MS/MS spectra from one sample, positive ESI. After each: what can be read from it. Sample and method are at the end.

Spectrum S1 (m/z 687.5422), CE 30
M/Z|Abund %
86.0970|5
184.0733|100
Fragments: 184.0733 C5H15NO4P+, 86.0970 C5H12N+. sphingomyelin; SM 33:2;O2; C38H75N2O6P; [M+H]+. tR 2.5 min.

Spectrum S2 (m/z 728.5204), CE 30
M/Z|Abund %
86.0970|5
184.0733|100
Fragment formulas: 184.0733 C5H15NO4P+, 86.0970 C5H12N+. Level 3: PC 32:3 | C40H74NO8P | [M+H]+. tR 2.5 min.

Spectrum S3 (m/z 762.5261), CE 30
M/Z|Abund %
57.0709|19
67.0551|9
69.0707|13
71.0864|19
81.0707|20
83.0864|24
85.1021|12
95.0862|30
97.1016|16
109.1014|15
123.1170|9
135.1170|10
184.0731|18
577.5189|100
Peaks explained: 97.1016 C7H13+, 95.0862 C7H11+, 83.0864 C6H11+, 81.0707 C6H9+, 71.0864 C5H11+, 57.0709 C4H9+. [M+H]+ of PS 34:1, C40H76NO10P (rule-based lipid annotation). tR 2.6 min.

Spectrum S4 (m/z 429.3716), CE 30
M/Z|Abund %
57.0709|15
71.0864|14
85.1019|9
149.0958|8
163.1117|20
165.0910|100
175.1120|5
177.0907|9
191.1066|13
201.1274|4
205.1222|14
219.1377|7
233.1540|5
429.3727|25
Fragment formulas: 165.0910 C10H13O2+, 163.1117 C11H15O+. The ion is C29H49O2+. tR 2.6 min.
Candidates, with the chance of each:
  Cc1c(C)c2c(c(C)c1O)C=CC(C)(CCCC(C)CCCC(C)CCCC(C)C)O2 as [M+H]+, p=0.12
  Tocopherylquinone, CC1=C(C)C(=O)C(CCC(C)(O)CCCC(C)CCCC(C)CCCC(C)C)=C(C)C1=O as [M+H-H2O]+, p=0.09
  Cc1c(C)c2c(c(C)c1O)CCC(C)(CCCC(C)CCCC(C)CCCC(C)(C)O)O2 as [M+H-H2O]+, p=0.04
  13-hydroxy-alpha-tocopherol, Cc1c(C)c2c(c(C)c1O)CCC(C)(CCCC(C)CCCC(C)CCCC(C)CO)O2 as [M+H-H2O]+, p=0.03
  something else, p=0.72

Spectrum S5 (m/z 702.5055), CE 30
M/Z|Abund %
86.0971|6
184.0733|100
Peaks explained: 184.0733 C5H15NO4P+, 86.0971 C5H12N+. Lipid: PC 30:2 (C38H72NO8P, [M+H]+). tR 2.4 min.

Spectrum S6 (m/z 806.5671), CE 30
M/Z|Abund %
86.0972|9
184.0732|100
Main product ions: 184.0732 C5H15NO4P+, 86.0972 C5H12N+. PC 38:6, C46H80NO8P, [M+H]+; phosphatidylcholine by its class-specific fragments. tR 2.7 min.

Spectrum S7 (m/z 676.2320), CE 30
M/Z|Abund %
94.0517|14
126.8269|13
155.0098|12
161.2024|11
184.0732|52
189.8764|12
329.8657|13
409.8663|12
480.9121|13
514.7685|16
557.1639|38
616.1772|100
No confident match or formula. tR 2.7 min.

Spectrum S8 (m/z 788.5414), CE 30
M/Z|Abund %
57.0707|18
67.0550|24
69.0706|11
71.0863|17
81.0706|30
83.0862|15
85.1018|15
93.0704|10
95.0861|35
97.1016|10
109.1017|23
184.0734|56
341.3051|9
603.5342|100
Fragments: 109.1017 C8H13+, 95.0861 C7H11+, 81.0706 C6H9+, 71.0863 C5H11+, 67.0550 C5H7+, 57.0707 C4H9+. Fragments are those of a phosphatidylserine. Mass fits PS 36:2, C42H78NO10P, as [M+H]+. Only the total of carbons and double bonds is known. tR 2.6 min.

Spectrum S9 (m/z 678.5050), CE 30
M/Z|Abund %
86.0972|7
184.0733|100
Peaks explained: 184.0733 C5H15NO4P+, 86.0972 C5H12N+. [M+H]+ of PC 28:0, C36H72NO8P (rule-based lipid annotation). tR 2.5 min.

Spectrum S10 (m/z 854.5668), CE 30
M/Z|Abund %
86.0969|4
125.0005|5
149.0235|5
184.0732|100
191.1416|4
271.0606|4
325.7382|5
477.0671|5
Fragment formulas: 184.0732 C5H15NO4P+, 149.0235 C8H5O3+. PC 42:10, C50H80NO8P, [M+H]+; phosphatidylcholine by its class-specific fragments. Sum composition; the individual chains are not resolved. tR 2.6 min.

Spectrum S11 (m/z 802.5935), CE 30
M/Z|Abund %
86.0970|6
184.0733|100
Fragments: 184.0733 C5H15NO4P+, 86.0970 C5H12N+. Lipid PC 36:2;O (C44H84NO9P, [M+H]+); chains and positions are not fixed. tR 2.5 min.

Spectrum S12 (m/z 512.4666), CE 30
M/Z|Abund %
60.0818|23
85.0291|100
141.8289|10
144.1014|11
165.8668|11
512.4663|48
The ion is C31H62NO4+. tR 2.5 min.

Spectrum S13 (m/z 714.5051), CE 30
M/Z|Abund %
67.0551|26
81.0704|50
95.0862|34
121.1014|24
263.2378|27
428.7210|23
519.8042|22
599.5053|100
Assigned ions: 263.2378 C18H31O+, 95.0862 C7H11+, 81.0704 C6H9+, 67.0551 C5H7+. The ion is C39H73NO8P+. tR 2.5 min.

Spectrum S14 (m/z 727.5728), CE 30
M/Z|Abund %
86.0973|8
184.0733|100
Peaks explained: 184.0733 C5H15NO4P+, 86.0973 C5H12N+. SM 36:3;O2, C41H79N2O6P, [M+H]+; sphingomyelin by its class-specific fragments. tR 2.6 min.

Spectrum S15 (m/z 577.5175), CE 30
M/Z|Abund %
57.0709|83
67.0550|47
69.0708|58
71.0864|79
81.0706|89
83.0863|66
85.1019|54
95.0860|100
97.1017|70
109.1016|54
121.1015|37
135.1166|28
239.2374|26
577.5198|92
Fragment formulas: 95.0860 C7H11+, 81.0706 C6H9+, 71.0864 C5H11+, 57.0709 C4H9+. The ion is C37H69O4+. tR 2.7 min.

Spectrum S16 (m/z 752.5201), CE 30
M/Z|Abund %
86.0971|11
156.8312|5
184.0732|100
[M+H]+ of PC 34:5, C42H74NO8P (rule-based lipid annotation). tR 2.5 min.

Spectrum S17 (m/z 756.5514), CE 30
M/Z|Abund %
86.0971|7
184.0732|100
The ion is C42H79NO8P+. tR 2.6 min.

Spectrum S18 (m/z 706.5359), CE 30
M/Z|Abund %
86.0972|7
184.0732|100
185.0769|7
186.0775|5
Main product ions: 184.0732 C5H15NO4P+, 86.0972 C5H12N+. [M+H]+ of PC 30:0, C38H76NO8P (rule-based lipid annotation). Only the total of carbons and double bonds is known. tR 2.7 min.

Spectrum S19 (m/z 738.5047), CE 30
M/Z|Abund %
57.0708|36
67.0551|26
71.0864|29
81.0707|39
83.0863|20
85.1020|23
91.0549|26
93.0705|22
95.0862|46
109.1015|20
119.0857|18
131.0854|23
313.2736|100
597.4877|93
Assigned ions: 95.0862 C7H11+, 81.0707 C6H9+, 57.0708 C4H9+. Fragments are those of a phosphatidylethanolamine. Mass fits PE 36:5, C41H72NO8P, as [M+H]+. tR 2.7 min.

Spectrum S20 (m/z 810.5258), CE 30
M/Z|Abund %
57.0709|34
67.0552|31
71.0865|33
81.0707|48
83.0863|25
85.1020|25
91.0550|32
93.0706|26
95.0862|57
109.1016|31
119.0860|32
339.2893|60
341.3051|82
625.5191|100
Peaks explained: 95.0862 C7H11+, 81.0707 C6H9+, 71.0865 C5H11+, 57.0709 C4H9+. phosphatidylserine; PS 38:5; C44H76NO10P; [M+H]+. tR 2.5 min.

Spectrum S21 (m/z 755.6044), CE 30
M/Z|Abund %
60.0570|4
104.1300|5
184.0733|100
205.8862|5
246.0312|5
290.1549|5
Main product ions: 290.1549 C20H20NO+, 184.0733 C5H15NO4P+. [M+H]+ of SM 38:3;O2, C43H83N2O6P (rule-based lipid annotation). tR 2.8 min.

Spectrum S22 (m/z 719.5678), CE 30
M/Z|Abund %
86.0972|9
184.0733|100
Fragment formulas: 184.0733 C5H15NO4P+, 86.0972 C5H12N+. C39H80N2O7P+; most likely C39H79N2O7P as [M+H]+. No structure assigned. tR 2.4 min.

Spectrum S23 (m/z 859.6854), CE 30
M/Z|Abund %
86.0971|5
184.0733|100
Not annotated. tR 2.8 min.

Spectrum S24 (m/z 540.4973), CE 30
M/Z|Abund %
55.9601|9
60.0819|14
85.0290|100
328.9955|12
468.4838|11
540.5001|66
Assigned ions: 85.0290 C4H5O2+, 60.0819 C3H10N+. The ion is C33H66NO4+. Class: Fatty Acyls. tR 2.7 min.

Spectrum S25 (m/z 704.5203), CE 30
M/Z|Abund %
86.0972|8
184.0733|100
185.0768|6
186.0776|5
Fragments: 184.0733 C5H15NO4P+, 86.0972 C5H12N+. Fragments are those of a phosphatidylcholine. Mass fits PC 30:1, C38H74NO8P, as [M+H]+. tR 2.6 min.

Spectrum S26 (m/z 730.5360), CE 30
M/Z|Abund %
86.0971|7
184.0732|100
The ion is C40H77NO8P+. tR 2.6 min.

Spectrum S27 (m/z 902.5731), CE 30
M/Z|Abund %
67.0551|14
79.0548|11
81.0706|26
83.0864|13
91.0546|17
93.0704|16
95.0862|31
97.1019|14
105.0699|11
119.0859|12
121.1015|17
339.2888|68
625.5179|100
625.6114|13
Fragments are those of a phosphatidylinositol. Mass fits PI 38:5, C47H81O13P, as [M+NH4]+. Only the total of carbons and double bonds is known. tR 2.5 min.

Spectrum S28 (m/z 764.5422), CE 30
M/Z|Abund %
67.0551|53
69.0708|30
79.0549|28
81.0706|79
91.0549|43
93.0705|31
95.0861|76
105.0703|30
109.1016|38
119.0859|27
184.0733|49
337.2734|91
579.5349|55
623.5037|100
Fragment formulas: 623.5037 C34H72O7P+, 95.0861 C7H11+, 81.0706 C6H9+. Fragments are those of a phosphatidylserine. Mass fits PS 34:0, C40H78NO10P, as [M+H]+. Sum composition; the individual chains are not resolved. tR 2.7 min.

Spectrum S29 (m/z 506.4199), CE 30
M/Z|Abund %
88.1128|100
Level 4: C31H55NO4 | [M+H]+. tR 2.4 min.

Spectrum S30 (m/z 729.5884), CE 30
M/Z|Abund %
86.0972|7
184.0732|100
Peaks explained: 184.0732 C5H15NO4P+, 86.0972 C5H12N+. Lipid: SM 36:2;O2 (C41H81N2O6P, [M+H]+). Only the total of carbons and double bonds is known. tR 2.7 min.

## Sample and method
Species: Homo sapiens
Acquired on: Thermo Q Exactive Orbitrap
Study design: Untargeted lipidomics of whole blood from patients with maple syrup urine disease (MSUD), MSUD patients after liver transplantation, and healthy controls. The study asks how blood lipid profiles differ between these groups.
Clinical group: maple syrup urine disease
Extract: methanol
Material: whole blood
Method: reversed-phase C18, positive mode
This injection: disease state: MSUD
Data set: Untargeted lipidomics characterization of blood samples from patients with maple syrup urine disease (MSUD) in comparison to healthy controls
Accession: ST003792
